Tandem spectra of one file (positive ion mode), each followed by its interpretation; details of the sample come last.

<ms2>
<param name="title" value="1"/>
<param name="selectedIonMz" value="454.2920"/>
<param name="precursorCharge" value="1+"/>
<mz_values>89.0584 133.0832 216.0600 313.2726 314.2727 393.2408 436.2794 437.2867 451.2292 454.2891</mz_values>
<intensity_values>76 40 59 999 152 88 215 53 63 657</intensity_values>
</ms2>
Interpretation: Fragments are those of a lysophosphatidylethanolamine. Mass fits LPE 16:0, C21H44NO7P, as [M+H]+. Retention 5.9 min.
Assigned peaks: 454.2891 precursor; 436.2794 C21H43NO6P+ loss of H2O; 393.2408 C19H38O6P+ loss of C2H7NO; 313.2726 C19H37O3+ loss of C2H8NO4P

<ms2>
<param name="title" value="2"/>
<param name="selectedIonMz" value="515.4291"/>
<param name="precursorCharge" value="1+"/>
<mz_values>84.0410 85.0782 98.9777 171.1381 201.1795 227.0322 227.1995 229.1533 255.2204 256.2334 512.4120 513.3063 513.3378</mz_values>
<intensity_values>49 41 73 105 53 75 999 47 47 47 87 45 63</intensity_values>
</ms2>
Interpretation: Likely formula C30H58O6 ([M+H]+, ion C30H59O6+). Retention 9.3 min.
Assigned peaks: 227.1995 C14H27O2+; 171.1381 C10H19O2+
Candidates for C30H58O6 [M+H]+, with the chance of each: 2-[2-(2-dodecanoyloxyethoxy)ethoxy]ethyl dodecanoate, CCCCCCCCCCCC(=O)OCCOCCOCCOC(=O)CCCCCCCCCCC, p=45%; not listed, p=55%

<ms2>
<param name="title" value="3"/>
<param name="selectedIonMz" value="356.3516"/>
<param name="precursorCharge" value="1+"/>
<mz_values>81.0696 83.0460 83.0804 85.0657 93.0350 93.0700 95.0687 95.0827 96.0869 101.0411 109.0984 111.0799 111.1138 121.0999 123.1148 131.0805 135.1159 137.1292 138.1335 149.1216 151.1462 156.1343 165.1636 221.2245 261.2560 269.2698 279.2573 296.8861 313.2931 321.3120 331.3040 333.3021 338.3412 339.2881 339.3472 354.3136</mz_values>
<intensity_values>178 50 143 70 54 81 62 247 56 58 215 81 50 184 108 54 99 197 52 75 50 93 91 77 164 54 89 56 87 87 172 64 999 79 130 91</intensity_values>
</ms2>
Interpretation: The ion is C22H46NO2+. Retention 7.2 min.
Assigned peaks: 338.3412 C22H44NO+ loss of H2O; 261.2560 C19H33+ loss of C3H13NO2; 165.1636 C12H21+ loss of C10H25NO2; 135.1159 C10H15+; 121.0999 C9H13+; 111.0799 C7H11O+; 93.0700 C7H9+; 81.0696 C6H9+

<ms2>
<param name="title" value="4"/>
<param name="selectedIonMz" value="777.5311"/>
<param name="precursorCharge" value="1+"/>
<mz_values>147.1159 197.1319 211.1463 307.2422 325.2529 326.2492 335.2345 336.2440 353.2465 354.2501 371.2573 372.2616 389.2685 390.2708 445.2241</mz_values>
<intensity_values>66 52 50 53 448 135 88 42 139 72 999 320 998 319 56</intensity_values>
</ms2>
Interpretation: The ion is C48H73O8+. Class: Steroids and steroid derivatives. Retention 5.2 min.
Assigned peaks: 389.2685 C24H37O4+; 371.2573 C24H35O3+; 353.2465 C24H33O2+; 335.2345 C24H31O+; 325.2529 C23H33O+; 307.2422 C23H31+; 211.1463 C16H19+; 197.1319 C15H17+; 147.1159 C11H15+

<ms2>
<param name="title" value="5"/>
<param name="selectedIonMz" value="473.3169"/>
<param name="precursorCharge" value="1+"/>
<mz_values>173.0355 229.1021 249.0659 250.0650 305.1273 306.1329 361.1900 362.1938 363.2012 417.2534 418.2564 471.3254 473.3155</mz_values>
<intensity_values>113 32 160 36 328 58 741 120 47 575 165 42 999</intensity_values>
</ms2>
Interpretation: Likely formula C29H45O3P ([M+H]+, ion C29H46O3P+). Class: Benzene and substituted derivatives. Retention 8.4 min.
Assigned peaks: 473.3155 precursor; 417.2534 C25H38O3P+ loss of C4H8; 361.1900 C21H30O3P+ loss of C8H16; 249.0659 C13H14O3P+; 229.1021 C18H13+; 173.0355 C7H10O3P+
Candidates for C29H45O3P [M+H]+, with the chance of each: CC(C)(C)c1ccc(OP(C)(=O)Oc2ccc(C(C)(C)C)cc2C(C)(C)C)c(C(C)(C)C)c1, p=25%; bis(2,4-ditert-butylphenyl) methyl phosphite, COP(Oc1ccc(C(C)(C)C)cc1C(C)(C)C)Oc1ccc(C(C)(C)C)cc1C(C)(C)C, p=14%; Cc1cc(C(C)(C)C)c(OP(O)Oc2ccc(C(C)(C)C)cc2C(C)(C)C)c(C(C)(C)C)c1, p=11%; not listed, p=50%

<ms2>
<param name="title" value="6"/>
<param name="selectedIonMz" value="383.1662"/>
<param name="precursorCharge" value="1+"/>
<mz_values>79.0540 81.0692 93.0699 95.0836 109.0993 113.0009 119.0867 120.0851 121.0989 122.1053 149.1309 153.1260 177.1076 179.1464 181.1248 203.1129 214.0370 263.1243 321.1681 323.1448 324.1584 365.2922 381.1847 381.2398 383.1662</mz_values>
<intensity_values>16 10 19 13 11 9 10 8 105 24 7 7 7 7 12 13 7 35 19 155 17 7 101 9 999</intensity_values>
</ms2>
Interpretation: Likely formula C17H28O8 ([M+Na]+, ion C17H28NaO8+). Class: Carboxylic acids and derivatives. Retention 4.7 min.
Assigned peaks: 383.1662 precursor; 323.1448 C15H24NaO6+ loss of C2H4O2; 321.1681 C16H26NaO5+ loss of CH2O3; 263.1243 C13H20NaO4+ loss of C4H8O4; 153.1260 C10H17O+; 93.0699 C7H9+; 81.0692 C6H9+; 79.0540 C6H7+
Candidates for C17H28O8 [M+Na]+, with the chance of each: 4,6,8-triacetyloxynonan-2-yl acetate, CC(=O)OC(C)CC(CC(CC(C)OC(C)=O)OC(C)=O)OC(C)=O, p=24%; [5-acetyloxy-3,3-bis(2-acetyloxyethyl)pentyl] acetate, CC(=O)OCCC(CCOC(C)=O)(CCOC(C)=O)CCOC(C)=O, p=23%; [(2R,3R,4R,5S)-3,4,5-triacetyloxynonan-2-yl] acetate, CCCCC(OC(C)=O)C(OC(C)=O)C(OC(C)=O)C(C)OC(C)=O, p=8%; not listed, p=45%

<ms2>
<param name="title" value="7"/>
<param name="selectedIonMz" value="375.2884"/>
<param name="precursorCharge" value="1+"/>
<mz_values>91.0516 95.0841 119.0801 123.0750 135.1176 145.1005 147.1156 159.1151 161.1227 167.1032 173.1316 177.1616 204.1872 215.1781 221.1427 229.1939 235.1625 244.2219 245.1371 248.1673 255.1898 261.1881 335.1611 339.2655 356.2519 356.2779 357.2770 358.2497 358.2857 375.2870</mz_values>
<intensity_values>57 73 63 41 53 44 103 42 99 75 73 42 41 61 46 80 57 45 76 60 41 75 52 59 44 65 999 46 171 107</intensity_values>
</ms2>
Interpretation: The ion is C24H39O3+. Class: Steroids and steroid derivatives. Retention 5.5 min.
Assigned peaks: 375.2870 precursor; 358.2857 C24H38O2+•; 357.2770 C24H37O2+ loss of H2O; 339.2655 C24H35O+ loss of 2 H2O; 229.1939 C17H25+ loss of C7H14O3; 215.1781 C16H23+ loss of C8H16O3; 173.1316 C13H17+; 147.1156 C11H15+; 145.1005 C11H13+

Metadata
Sample origin: Homo sapiens
Mass spectrometer: maXis
Study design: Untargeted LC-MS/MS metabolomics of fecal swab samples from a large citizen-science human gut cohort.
Material: feces
Clinical group: healthy
Extract: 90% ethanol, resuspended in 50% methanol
Data set: AmericanGut3K dataset
